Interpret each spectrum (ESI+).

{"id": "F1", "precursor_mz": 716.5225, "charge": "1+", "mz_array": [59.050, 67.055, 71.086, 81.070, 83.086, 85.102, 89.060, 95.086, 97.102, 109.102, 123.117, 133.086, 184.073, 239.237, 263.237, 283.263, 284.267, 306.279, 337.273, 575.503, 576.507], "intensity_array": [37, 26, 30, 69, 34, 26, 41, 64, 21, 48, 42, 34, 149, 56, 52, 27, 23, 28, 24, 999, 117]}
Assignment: Composition C39H75NO8P+; not identified further. Class: Glycerophospholipids. tR 58.3 min.
Peak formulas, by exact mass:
  m/z 575.503 C37H67O4+
  m/z 263.237 C18H31O+
  m/z 239.237 C16H31O+
  m/z 184.073 C5H15NO4P+
  m/z 123.117 C9H15+
  m/z 109.102 C8H13+
  m/z 95.086 C7H11+
  m/z 81.070 C6H9+

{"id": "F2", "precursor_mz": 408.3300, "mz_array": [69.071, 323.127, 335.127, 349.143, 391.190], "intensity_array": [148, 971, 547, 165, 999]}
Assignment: Unknown. tR 59.0 min.

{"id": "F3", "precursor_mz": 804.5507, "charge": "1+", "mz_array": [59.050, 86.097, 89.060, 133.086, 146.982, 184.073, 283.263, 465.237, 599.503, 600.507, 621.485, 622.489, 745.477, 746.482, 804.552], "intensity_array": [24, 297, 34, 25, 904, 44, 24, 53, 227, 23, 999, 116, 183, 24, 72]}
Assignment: C44H80NNaO8P+; most likely C44H80NO8P as [M+Na]+. No structure assigned. Class: Glycerophospholipids. tR 58.0 min.
Peak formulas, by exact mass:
  m/z 804.552 C44H80NNaO8P+ (precursor)
  m/z 745.477 C41H71NaO8P+ (loss of C3H9N)
  m/z 465.237 C23H39NaO6P+
  m/z 146.982 C2H5NaO4P+
  m/z 86.097 C5H12N+

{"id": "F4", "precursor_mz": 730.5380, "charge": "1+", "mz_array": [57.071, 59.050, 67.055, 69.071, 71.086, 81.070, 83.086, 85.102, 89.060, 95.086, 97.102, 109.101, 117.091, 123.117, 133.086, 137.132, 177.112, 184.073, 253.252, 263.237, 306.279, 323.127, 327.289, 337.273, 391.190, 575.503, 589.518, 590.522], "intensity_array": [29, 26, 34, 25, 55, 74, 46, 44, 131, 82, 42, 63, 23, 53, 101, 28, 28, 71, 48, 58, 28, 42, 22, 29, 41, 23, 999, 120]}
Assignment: Composition C40H77NO8P+; not identified further. tR 59.0 min.
Peak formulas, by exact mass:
  m/z 589.518 C38H69O4+
  m/z 263.237 C18H31O+
  m/z 253.252 C17H33O+
  m/z 184.073 C5H15NO4P+
  m/z 123.117 C9H15+
  m/z 109.101 C8H13+
  m/z 97.102 C7H13+
  m/z 95.086 C7H11+
  m/z 85.102 C6H13+
  m/z 83.086 C6H11+
  m/z 81.070 C6H9+
  m/z 71.086 C5H11+

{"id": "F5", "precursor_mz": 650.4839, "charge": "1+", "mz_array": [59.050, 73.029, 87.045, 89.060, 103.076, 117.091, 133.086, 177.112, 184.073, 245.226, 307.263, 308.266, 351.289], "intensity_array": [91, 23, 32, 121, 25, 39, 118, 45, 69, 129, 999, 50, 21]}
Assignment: C34H68NO10+; most likely C34H64O10 as [M+NH4]+. No structure assigned. Class: Fatty Acyls. tR 58.1 min.
Structure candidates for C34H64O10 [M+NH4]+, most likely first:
  CCCCCC=CCC=CCCCCCCCC(=O)OCCOCCOCCOCCOCCOCCOCCOCCO (in silico) 0.20
  other 0.80
Peak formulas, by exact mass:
  m/z 307.263 C20H35O2+
  m/z 245.226 C18H29+
  m/z 59.050 C3H7O+

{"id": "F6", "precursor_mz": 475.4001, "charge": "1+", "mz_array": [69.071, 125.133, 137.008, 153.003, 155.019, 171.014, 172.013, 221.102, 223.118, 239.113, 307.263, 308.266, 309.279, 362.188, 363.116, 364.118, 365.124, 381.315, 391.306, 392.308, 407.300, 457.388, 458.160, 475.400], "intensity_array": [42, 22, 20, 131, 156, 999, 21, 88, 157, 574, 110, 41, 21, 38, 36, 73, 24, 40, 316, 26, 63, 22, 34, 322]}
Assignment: Unassigned. tR 58.9 min.

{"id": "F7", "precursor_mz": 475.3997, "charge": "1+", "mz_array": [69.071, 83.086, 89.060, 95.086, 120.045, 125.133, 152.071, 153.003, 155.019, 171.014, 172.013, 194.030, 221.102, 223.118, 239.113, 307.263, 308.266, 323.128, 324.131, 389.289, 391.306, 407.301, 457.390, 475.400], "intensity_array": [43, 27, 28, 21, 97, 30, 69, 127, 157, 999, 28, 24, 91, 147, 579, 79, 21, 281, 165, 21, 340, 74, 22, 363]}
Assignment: No confident match or formula. tR 57.8 min.

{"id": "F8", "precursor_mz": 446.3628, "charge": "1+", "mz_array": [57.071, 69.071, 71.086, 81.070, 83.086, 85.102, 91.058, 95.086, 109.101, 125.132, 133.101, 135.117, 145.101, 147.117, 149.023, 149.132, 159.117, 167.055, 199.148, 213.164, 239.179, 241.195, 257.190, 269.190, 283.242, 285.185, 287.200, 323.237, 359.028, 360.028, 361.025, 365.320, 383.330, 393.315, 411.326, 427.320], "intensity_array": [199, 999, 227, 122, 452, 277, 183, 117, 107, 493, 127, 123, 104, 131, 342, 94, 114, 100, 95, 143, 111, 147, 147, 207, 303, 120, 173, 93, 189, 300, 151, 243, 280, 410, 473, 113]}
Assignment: C28H48NO3+; most likely C28H44O3 as [M+NH4]+. No structure assigned. tR 58.0 min.
Structure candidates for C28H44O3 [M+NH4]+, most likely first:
  Ergosterol peroxide, CC(C)C(C)C=CC(C)C1CCC2C1(C)CCC1C23C=CC2(CC(O)CCC12C)OO3 0.30
  other 0.70
Peak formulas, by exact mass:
  m/z 411.326 C28H43O2+ (loss of H2O + NH3)
  m/z 393.315 C28H41O+ (loss of 2 H2O + NH3)
  m/z 383.330 C27H43O+ (loss of CH5NO2)
  m/z 365.320 C27H41+ (loss of CH7NO3)
  m/z 287.200 C19H27O2+
  m/z 283.242 C21H31+
  m/z 257.190 C18H25O+
  m/z 241.195 C18H25+
  m/z 239.179 C18H23+
  m/z 213.164 C16H21+
  m/z 199.148 C15H19+
  m/z 159.117 C12H15+
  m/z 149.132 C11H17+
  m/z 149.023 C8H5O3+
  m/z 147.117 C11H15+
  m/z 145.101 C11H13+
  m/z 135.117 C10H15+
  m/z 133.101 C10H13+
  m/z 125.132 C9H17+
  m/z 109.101 C8H13+
  m/z 95.086 C7H11+
  m/z 85.102 C6H13+
  m/z 83.086 C6H11+
  m/z 81.070 C6H9+
  m/z 71.086 C5H11+
  m/z 69.071 C5H9+
  m/z 57.071 C4H9+

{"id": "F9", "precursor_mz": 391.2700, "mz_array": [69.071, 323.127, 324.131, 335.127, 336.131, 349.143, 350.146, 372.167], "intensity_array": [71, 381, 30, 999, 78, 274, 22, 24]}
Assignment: Unknown. tR 59.2 min.

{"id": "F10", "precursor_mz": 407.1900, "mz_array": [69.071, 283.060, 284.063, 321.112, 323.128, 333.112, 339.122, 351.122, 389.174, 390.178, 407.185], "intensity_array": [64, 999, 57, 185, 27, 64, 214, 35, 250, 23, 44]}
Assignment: Unknown. tR 58.9 min.

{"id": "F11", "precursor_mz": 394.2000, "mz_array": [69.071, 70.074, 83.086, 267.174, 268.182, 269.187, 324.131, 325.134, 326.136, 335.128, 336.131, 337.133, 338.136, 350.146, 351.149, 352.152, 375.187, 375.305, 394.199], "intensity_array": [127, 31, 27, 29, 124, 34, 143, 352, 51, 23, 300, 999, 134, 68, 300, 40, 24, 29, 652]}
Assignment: No annotation. tR 59.3 min.

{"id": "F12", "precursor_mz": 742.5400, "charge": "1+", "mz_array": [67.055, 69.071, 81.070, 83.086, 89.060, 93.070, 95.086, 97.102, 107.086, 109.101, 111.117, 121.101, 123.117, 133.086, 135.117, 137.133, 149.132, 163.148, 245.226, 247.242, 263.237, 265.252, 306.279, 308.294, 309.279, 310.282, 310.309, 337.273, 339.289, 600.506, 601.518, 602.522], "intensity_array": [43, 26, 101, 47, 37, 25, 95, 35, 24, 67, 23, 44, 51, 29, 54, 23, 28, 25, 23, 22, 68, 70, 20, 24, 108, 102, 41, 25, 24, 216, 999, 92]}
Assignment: Level 3: PE 36:3 | C41H76NO8P | [M+H]+. tR 59.2 min.
Peak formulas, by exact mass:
  m/z 601.518 C39H69O4+
  m/z 309.279 C20H37O2+
  m/z 265.252 C18H33O+
  m/z 263.237 C18H31O+
  m/z 135.117 C10H15+
  m/z 123.117 C9H15+
  m/z 121.101 C9H13+
  m/z 109.101 C8H13+
  m/z 95.086 C7H11+
  m/z 83.086 C6H11+
  m/z 81.070 C6H9+
  m/z 67.055 C5H7+

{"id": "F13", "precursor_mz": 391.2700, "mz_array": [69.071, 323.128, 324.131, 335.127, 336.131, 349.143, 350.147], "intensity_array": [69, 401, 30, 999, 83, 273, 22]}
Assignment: No confident match or formula. tR 58.9 min.

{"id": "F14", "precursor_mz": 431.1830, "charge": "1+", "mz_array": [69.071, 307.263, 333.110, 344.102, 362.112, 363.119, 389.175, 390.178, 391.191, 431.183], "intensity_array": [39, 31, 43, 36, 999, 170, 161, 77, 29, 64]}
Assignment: C25H28NaO5+; most likely C25H28O5 as [M+Na]+. No structure assigned. tR 59.4 min.
Structure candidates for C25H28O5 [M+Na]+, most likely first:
  Emericellin, CC(C)=CCOc1c(C)cc2oc3c(CC=C(C)C)ccc(O)c3c(=O)c2c1CO 0.10
  Tenellone D, CC(C)=CCOc1cc(C)cc(C(=O)c2c(CC=C(C)C)ccc(O)c2C=O)c1O 0.10
  Tenellone M, CC(C)=CCOc1cc(C)c2c(c1O)C(=O)c1c(CC=C(C)C)ccc(O)c1CO2 0.07
  Isoemericellin, CC(C)=CCOc1c(C)cc2oc3ccc(CC=C(C)C)c(O)c3c(=O)c2c1CO 0.07
  CC(C)=CCC12CC=C(C)COc3cccc(CO)c3C(O)=C(C(=O)C=C1C)C2=O 0.03
  other 0.63
Peak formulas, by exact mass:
  m/z 431.183 C25H28NaO5+ (precursor)
  m/z 389.175 C23H26NaO4+ (loss of C2H2O)
  m/z 362.112 C20H19NaO5+•
  m/z 333.110 C19H18NaO4+ (loss of C6H10O)

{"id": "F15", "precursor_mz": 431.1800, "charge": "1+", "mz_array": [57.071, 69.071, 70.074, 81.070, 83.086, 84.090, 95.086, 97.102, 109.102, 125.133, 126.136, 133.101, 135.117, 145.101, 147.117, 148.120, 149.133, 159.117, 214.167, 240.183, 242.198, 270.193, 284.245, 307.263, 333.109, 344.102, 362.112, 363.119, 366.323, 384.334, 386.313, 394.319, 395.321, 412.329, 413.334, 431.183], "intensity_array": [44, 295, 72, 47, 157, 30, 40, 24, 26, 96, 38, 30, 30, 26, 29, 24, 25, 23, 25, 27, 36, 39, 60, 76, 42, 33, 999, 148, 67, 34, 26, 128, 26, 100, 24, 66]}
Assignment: C25H28NaO5+; most likely C25H28O5 as [M+Na]+. No structure assigned. tR 58.8 min.
Structure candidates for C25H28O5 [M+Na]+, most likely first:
  Emericellin, CC(C)=CCOc1c(C)cc2oc3c(CC=C(C)C)ccc(O)c3c(=O)c2c1CO 0.09
  Tenellone D, CC(C)=CCOc1cc(C)cc(C(=O)c2c(CC=C(C)C)ccc(O)c2C=O)c1O 0.09
  Tenellone M, CC(C)=CCOc1cc(C)c2c(c1O)C(=O)c1c(CC=C(C)C)ccc(O)c1CO2 0.07
  Isoemericellin, CC(C)=CCOc1c(C)cc2oc3ccc(CC=C(C)C)c(O)c3c(=O)c2c1CO 0.07
  CC(C)=CCC12CC=C(C)COc3cccc(CO)c3C(O)=C(C(=O)C=C1C)C2=O 0.03
  other 0.65
Peak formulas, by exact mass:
  m/z 431.183 C25H28NaO5+ (precursor)
  m/z 362.112 C20H19NaO5+•
  m/z 333.109 C19H18NaO4+ (loss of C6H10O)
  m/z 125.133 C9H17+
  m/z 95.086 C7H11+
  m/z 83.086 C6H11+
  m/z 81.070 C6H9+
  m/z 69.071 C5H9+
  m/z 57.071 C4H9+

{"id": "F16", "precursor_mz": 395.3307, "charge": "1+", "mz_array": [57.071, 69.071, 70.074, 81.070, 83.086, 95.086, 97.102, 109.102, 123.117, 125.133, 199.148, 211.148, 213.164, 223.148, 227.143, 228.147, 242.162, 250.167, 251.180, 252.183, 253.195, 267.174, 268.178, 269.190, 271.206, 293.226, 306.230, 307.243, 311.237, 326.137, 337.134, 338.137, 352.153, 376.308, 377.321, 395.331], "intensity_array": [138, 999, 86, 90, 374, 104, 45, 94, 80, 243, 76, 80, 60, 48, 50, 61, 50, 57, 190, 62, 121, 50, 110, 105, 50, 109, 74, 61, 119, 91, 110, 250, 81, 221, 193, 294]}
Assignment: Composition C28H43O+; not identified further. Class: Steroids and steroid derivatives. tR 58.9 min.
Peak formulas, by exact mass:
  m/z 395.331 C28H43O+ (precursor)
  m/z 377.321 C28H41+ (loss of H2O)
  m/z 311.237 C22H31O+ (loss of C6H12)
  m/z 307.243 C23H31+ (loss of C5H12O)
  m/z 293.226 C22H29+
  m/z 271.206 C19H27O+
  m/z 269.190 C19H25O+
  m/z 267.174 C19H23O+
  m/z 253.195 C19H25+
  m/z 251.180 C19H23+
  m/z 227.143 C16H19O+
  m/z 223.148 C17H19+
  m/z 213.164 C16H21+
  m/z 211.148 C16H19+
  m/z 199.148 C15H19+
  m/z 125.133 C9H17+
  m/z 123.117 C9H15+
  m/z 109.102 C8H13+
  m/z 97.102 C7H13+
  m/z 95.086 C7H11+
  m/z 83.086 C6H11+
  m/z 81.070 C6H9+
  m/z 69.071 C5H9+
  m/z 57.071 C4H9+

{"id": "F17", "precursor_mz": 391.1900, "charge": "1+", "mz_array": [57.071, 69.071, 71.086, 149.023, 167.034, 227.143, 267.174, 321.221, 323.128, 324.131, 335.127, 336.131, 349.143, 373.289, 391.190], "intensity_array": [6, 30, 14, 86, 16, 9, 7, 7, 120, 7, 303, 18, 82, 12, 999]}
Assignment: Ion formula probably C25H27O4+. tR 58.8 min.
Peak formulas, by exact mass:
  m/z 391.190 C25H27O4+ (precursor)
  m/z 349.143 C22H21O4+ (loss of C3H6)
  m/z 335.127 C21H19O4+ (loss of C4H8)
  m/z 323.128 C20H19O4+ (loss of C5H8)
  m/z 167.034 C8H7O4+
  m/z 149.023 C8H5O3+
  m/z 71.086 C5H11+
  m/z 69.071 C5H9+

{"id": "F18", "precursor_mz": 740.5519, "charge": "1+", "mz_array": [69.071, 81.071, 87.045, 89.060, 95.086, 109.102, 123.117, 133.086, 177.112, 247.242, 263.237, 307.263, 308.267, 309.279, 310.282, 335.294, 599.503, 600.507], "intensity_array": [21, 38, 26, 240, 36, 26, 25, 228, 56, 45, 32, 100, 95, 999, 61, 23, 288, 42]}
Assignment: C38H78NO12+; most likely C38H74O12 as [M+NH4]+. No structure assigned. Class: Fatty Acyls. tR 58.6 min.
Structure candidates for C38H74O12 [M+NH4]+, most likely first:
  CCCCCCCCC=CCCCCCCCC(=O)OCCOCCOCCOCCOCCOCCOCCOCCOCCOCCO (in silico) 0.22
  other 0.78
Peak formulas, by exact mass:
  m/z 309.279 C20H37O2+
  m/z 307.263 C20H35O2+
  m/z 247.242 C18H31+
  m/z 177.112 C8H17O4+
  m/z 133.086 C6H13O3+
  m/z 89.060 C4H9O2+

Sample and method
Sample origin: Aspergillus nidulans
MS platform: Q Exactive
Study design: Aspergillus nidulans wild type is compared with a strain in which the histone deacetylase RpdA is knocked down, to see how HDAC loss changes the secondary metabolome. Three biological replicates of each strain were extracted with organic solvent.
Preparation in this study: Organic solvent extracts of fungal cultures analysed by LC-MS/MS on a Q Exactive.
Extract: organic solvent extract
Strain: FGSC A4
Genotype: wild type
Data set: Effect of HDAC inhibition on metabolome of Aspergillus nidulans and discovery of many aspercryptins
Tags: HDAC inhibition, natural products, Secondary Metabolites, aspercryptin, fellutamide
